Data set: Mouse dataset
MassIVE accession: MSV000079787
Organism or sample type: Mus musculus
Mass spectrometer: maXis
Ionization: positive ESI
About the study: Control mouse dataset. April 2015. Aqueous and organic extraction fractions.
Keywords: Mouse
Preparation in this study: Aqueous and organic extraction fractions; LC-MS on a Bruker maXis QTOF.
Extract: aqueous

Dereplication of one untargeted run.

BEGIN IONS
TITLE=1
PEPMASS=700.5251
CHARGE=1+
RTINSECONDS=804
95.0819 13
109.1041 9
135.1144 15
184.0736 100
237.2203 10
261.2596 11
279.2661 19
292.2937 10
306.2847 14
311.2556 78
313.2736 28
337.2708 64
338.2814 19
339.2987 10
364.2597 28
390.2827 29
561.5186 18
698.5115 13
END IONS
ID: Best ion formula, uncertain: C39H75NO7P+. Confidence 0.76.
Assigned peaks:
- 364.2597: C18H39NO4P+
- 337.2708: C21H37O3+
- 313.2736: C19H37O3+
- 311.2556: C19H35O3+
- 279.2661: C19H35O+
- 237.2203: C16H29O+

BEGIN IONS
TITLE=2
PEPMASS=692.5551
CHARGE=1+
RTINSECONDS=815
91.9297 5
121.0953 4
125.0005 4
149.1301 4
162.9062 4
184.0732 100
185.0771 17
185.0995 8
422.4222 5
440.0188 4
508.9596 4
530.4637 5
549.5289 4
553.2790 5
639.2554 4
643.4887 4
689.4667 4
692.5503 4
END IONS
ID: [M+H]+ of PC O-30:0, C38H78NO7P (rule-based lipid annotation). Sum composition; the individual chains are not resolved.

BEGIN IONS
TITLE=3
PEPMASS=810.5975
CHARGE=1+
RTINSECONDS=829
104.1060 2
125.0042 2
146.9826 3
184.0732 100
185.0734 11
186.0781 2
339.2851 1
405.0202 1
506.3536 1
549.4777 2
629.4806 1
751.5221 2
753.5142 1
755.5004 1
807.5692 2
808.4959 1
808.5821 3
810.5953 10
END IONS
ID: C46H85NO8P+; most likely C46H84NO8P as [M+H]+. No structure assigned. Class: Glycerophospholipids. Confidence 0.96.

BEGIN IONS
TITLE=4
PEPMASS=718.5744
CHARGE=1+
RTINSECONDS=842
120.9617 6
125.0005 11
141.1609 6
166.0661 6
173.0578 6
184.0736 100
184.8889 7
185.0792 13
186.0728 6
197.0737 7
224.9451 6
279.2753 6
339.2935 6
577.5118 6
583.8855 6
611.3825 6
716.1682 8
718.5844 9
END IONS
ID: [M+H]+ of PC O-32:1, C40H80NO7P (rule-based lipid annotation).
Assigned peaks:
- 173.0578: C4H14O5P+
- 166.0661: C12H8N+
- 125.0005: C2H6O4P+
